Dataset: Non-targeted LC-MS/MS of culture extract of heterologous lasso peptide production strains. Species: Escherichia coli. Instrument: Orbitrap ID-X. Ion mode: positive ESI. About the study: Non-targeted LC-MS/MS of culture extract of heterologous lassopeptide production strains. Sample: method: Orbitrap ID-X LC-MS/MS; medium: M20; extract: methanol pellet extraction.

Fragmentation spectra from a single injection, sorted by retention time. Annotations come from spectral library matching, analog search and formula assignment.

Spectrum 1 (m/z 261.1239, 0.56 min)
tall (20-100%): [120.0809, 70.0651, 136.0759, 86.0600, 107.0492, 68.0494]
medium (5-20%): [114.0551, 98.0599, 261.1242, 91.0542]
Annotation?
Ion formula C14H17N2O3+; adduct and structure open. Class: Carboxylic acids and derivatives. (p = 1.00).
Annotated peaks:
- 261.1242: precursor
- 136.0759: C8H10NO+
- 120.0809: C8H10N+
- 114.0551: C5H8NO2+
- 107.0492: C7H7O+
- 98.0599: C5H8NO+
- 91.0542: C7H7+
- 86.0600: C4H8NO+
- 70.0651: C4H8N+
- 68.0494: C4H6N+

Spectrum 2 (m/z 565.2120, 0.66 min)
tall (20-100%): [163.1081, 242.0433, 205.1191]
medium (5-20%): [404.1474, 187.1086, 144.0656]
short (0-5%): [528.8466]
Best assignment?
Ion C18H38N4O14P+, likely [M+H]+ of C18H37N4O14P; structure open. (p = 0.98).
Structure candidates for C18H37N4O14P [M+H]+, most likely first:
- kanamycin A 3'-phosphate, NCC1OC(OC2C(N)CC(N)C(OC3OC(CO)C(O)C(N)C3O)C2O)C(O)C(OP(=O)(O)O)C1O: 0.21
- NCC1OC(OC2C(N)CC(N)C(OC3OC(COP(=O)(O)O)C(O)C(N)C3O)C2O)C(O)C(O)C1O: 0.16
- NCC1OC(OC2C(N)CC(N)C(OC3OC(CO)C(O)C(N)C3OP(=O)(O)O)C2O)C(O)C(O)C1O: 0.05
- none of these: 0.58
Annotated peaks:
- 404.1474: C17H27NO8P+
- 242.0433: C11H6N4O3+•
- 205.1191: C8H17N2O4+
- 163.1081: C6H15N2O3+
- 144.0656: C6H10NO3+

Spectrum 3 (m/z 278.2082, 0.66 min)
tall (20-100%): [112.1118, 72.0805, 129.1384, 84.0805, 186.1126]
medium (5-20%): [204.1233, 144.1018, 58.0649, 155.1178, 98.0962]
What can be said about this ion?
Ion C12H28N3O4+, likely [M+H]+ of C12H27N3O4; structure open. (p = 0.93).
Annotated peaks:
- 204.1233: C9H18NO4+ (loss of C3H10N2)
- 186.1126: C9H16NO3+ (loss of C3H12N2O)
- 144.1018: C7H14NO2+
- 129.1384: C7H17N2+
- 112.1118: C7H14N+
- 98.0962: C6H12N+
- 84.0805: C5H10N+
- 72.0805: C4H10N+
- 58.0649: C3H8N+

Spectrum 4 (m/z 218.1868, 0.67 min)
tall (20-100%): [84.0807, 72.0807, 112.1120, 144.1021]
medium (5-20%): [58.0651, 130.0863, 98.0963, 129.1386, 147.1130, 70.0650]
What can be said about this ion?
Ion C10H24N3O2+, likely [M+H]+ of C10H23N3O2; structure open. (p = 0.99).
Structure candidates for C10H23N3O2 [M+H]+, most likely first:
- Spermic acid 1, NCCCNCCCCNCCC(=O)O: 0.08
- NCCCCNCCCNCCC(=O)O (in silico): 0.04
- N-[4-(3-aminopropylamino)butyl]-2-hydroxypropanamide, CC(O)C(=O)NCCCCNCCCN (in silico): 0.03
- none of these: 0.85
Annotated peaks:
- 147.1130: C6H15N2O2+ (loss of C4H9N)
- 144.1021: C7H14NO2+ (loss of C3H10N2)
- 130.0863: C6H12NO2+ (loss of C4H12N2)
- 129.1386: C7H17N2+ (loss of C3H7NO2)
- 112.1120: C7H14N+
- 98.0963: C6H12N+
- 84.0807: C5H10N+
- 72.0807: C4H10N+
- 70.0650: C4H8N+
- 58.0651: C3H8N+

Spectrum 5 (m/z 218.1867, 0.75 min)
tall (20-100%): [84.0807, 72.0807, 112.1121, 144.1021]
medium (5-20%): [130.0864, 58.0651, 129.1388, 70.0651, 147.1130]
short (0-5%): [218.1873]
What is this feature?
Ion C10H24N3O2+, likely [M+H]+ of C10H23N3O2; structure open. (p = 0.99).
Structure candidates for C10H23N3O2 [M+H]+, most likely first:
- Spermic acid 1, NCCCNCCCCNCCC(=O)O: 0.08
- NCCCCNCCCNCCC(=O)O (in silico): 0.04
- N-[4-(3-aminopropylamino)butyl]-2-hydroxypropanamide, CC(O)C(=O)NCCCCNCCCN (in silico): 0.03
- none of these: 0.85
Annotated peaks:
- 218.1873: precursor
- 147.1130: C6H15N2O2+ (loss of C4H9N)
- 144.1021: C7H14NO2+ (loss of C3H10N2)
- 130.0864: C6H12NO2+ (loss of C4H12N2)
- 129.1388: C7H17N2+ (loss of C3H7NO2)
- 112.1121: C7H14N+
- 84.0807: C5H10N+
- 72.0807: C4H10N+
- 70.0651: C4H8N+
- 58.0651: C3H8N+

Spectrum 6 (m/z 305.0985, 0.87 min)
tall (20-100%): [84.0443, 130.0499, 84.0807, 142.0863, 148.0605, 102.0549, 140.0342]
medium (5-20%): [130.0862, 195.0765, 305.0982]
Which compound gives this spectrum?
Ion C11H17N2O8+, likely [M+H]+ of C11H16N2O8; structure open. (p = 0.94).
Structure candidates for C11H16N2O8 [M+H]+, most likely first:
- NC(CCC(=O)O)C(=O)C(=O)NC(CCC(=O)O)C(=O)O: 0.05
- O=C(O)CCC(N=CNC(CCC(=O)O)C(=O)O)C(=O)O (in silico): 0.05
- none of these: 0.90
Annotated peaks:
- 305.0982: precursor
- 195.0765: C9H11N2O3+
- 148.0605: C5H10NO4+
- 142.0863: C7H12NO2+
- 140.0342: C6H6NO3+
- 130.0862: C6H12NO2+
- 130.0499: C5H8NO3+
- 102.0549: C4H8NO2+
- 84.0807: C5H10N+
- 84.0443: C4H6NO+

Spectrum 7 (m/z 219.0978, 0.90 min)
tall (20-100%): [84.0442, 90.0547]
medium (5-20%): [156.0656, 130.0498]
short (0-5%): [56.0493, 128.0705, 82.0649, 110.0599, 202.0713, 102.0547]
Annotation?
Level 2: Gamma-Glutamylalanine | C8H14N2O5 | [M+H]+ | CC(NC(=O)CCC(N)C(=O)O)C(=O)O.
Annotated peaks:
- 202.0713: C8H12NO5+ (loss of NH3)
- 156.0656: C7H10NO3+ (loss of CH5NO2)
- 130.0498: C5H8NO3+ (loss of C3H7NO2)
- 128.0705: C6H10NO2+ (loss of C2H5NO3)
- 110.0599: C6H8NO+
- 102.0547: C4H8NO2+
- 90.0547: C3H8NO2+
- 84.0442: C4H6NO+
- 82.0649: C5H8N+
- 56.0493: C3H6N+

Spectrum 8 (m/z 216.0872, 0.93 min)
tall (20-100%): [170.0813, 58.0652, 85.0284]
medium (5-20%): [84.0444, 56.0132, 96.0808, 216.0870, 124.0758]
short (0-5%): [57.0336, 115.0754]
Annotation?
Ion formula C9H14NO5+; adduct and structure open. Class: Carboxylic acids and derivatives. (p = 1.00).
Annotated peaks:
- 216.0870: precursor
- 170.0813: C8H12NO3+ (loss of CH2O2)
- 124.0758: C7H10NO+ (loss of C2H4O4)
- 115.0754: C6H11O2+
- 96.0808: C6H10N+
- 85.0284: C4H5O2+
- 84.0444: C4H6NO+
- 58.0652: C3H8N+
- 57.0336: C3H5O+
- 56.0132: C2H2NO+

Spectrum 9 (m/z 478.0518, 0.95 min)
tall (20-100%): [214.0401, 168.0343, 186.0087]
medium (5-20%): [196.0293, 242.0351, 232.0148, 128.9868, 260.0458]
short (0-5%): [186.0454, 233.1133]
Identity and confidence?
Unknown.

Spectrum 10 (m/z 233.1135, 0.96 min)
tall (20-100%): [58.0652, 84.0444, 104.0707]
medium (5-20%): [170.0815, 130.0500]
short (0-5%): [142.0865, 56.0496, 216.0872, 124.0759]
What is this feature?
Ion formula C9H17N2O5+; adduct and structure open. (p = 1.00).
Annotated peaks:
- 170.0815: C8H12NO3+ (loss of CH5NO2)
- 142.0865: C7H12NO2+ (loss of C2H5NO3)
- 130.0500: C5H8NO3+
- 104.0707: C4H10NO2+
- 84.0444: C4H6NO+
- 58.0652: C3H8N+

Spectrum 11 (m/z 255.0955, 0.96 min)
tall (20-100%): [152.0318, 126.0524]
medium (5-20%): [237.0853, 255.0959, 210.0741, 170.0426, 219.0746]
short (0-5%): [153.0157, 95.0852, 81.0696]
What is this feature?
Ion C9H16N2NaO5+, likely [M+Na]+ of C9H16N2O5; structure open. Class: Carboxylic acids and derivatives. (p = 0.96).
Structure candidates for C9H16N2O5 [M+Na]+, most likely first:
- gamma-Glutamyl-2-aminobutyric acid, CCC(NC(=O)CCC(N)C(=O)O)C(=O)O: 0.19
- gamma-Glutamyl-GABA, NC(CCC(=O)NCCCC(=O)O)C(=O)O: 0.14
- none of these: 0.67
Annotated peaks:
- 255.0959: precursor
- 237.0853: C9H14N2NaO4+ (loss of H2O)
- 210.0741: C8H13NNaO4+ (loss of CH3NO)
- 170.0426: C5H9NNaO4+ (loss of C4H7NO)
- 152.0318: C5H7NNaO3+
- 126.0524: C4H9NNaO2+

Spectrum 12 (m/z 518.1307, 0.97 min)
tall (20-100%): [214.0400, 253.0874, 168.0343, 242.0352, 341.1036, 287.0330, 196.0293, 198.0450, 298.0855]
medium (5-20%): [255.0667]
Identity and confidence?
No confident match or formula.

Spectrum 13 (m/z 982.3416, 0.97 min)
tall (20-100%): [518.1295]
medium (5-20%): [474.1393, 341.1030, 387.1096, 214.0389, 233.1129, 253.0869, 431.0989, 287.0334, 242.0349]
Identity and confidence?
No confident match or formula.

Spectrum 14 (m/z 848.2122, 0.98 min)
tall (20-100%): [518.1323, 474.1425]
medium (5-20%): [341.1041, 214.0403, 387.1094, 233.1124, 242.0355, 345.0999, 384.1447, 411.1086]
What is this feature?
No confident match or formula.

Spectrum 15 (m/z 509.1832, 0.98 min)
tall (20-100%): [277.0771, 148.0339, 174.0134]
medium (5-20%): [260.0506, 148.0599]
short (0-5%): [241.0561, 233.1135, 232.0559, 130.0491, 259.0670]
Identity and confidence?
Unassigned.

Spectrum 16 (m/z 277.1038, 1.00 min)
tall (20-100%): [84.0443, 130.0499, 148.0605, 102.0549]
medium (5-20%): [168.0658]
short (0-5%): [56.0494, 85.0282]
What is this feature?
Putatively .gamma.-Glutamyl-L-glutamic Acid (C10H16N2O7, [M+H]+): OC(=O)CCC(NC(=O)CCC(N)C(=O)O)C(=O)O.
Annotated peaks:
- 168.0658: C8H10NO3+
- 148.0605: C5H10NO4+
- 130.0499: C5H8NO3+
- 102.0549: C4H8NO2+
- 85.0282: C4H5O2+
- 84.0443: C4H6NO+
- 56.0494: C3H6N+

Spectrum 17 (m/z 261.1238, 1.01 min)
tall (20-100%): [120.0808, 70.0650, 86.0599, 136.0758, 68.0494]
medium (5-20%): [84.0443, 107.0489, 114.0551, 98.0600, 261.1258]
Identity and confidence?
Ion formula C14H17N2O3+; adduct and structure open. (p = 1.00).
Annotated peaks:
- 261.1258: precursor
- 136.0758: C8H10NO+
- 120.0808: C8H10N+
- 114.0551: C5H8NO2+
- 107.0489: C7H7O+
- 98.0600: C5H8NO+
- 86.0599: C4H8NO+
- 84.0443: C4H6NO+
- 70.0650: C4H8N+
- 68.0494: C4H6N+

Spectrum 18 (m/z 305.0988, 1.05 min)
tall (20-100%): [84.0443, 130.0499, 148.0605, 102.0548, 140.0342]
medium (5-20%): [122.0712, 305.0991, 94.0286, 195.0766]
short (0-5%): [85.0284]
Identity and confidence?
Ion C11H17N2O8+, likely [M+H]+ of C11H16N2O8; structure open. (p = 0.97).
Structure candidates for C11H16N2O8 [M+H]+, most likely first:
- NC(CCC(=O)O)C(=O)C(=O)NC(CCC(=O)O)C(=O)O: 0.05
- O=C(O)CCC(N=CNC(CCC(=O)O)C(=O)O)C(=O)O (in silico): 0.05
- none of these: 0.90
Annotated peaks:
- 305.0991: precursor
- 195.0766: C9H11N2O3+
- 148.0605: C5H10NO4+
- 140.0342: C6H6NO3+
- 130.0499: C5H8NO3+
- 102.0548: C4H8NO2+
- 94.0286: C5H4NO+
- 85.0284: C4H5O2+
- 84.0443: C4H6NO+

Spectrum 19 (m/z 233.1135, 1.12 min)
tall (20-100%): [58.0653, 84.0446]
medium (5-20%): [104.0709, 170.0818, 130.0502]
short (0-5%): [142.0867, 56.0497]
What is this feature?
Ion formula C9H17N2O5+; adduct and structure open. (p = 1.00).
Annotated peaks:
- 170.0818: C8H12NO3+ (loss of CH5NO2)
- 130.0502: C5H8NO3+
- 104.0709: C4H10NO2+
- 84.0446: C4H6NO+
- 58.0653: C3H8N+

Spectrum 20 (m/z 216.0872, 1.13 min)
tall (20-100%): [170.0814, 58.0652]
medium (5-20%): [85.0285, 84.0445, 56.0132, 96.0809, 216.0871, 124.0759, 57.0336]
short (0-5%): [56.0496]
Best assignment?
Ion formula C9H14NO5+; adduct and structure open. (p = 1.00).
Annotated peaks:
- 216.0871: precursor
- 170.0814: C8H12NO3+ (loss of CH2O2)
- 124.0759: C7H10NO+ (loss of C2H4O4)
- 96.0809: C6H10N+
- 85.0285: C4H5O2+
- 84.0445: C4H6NO+
- 58.0652: C3H8N+
- 57.0336: C3H5O+
- 56.0496: C3H6N+
- 56.0132: C2H2NO+
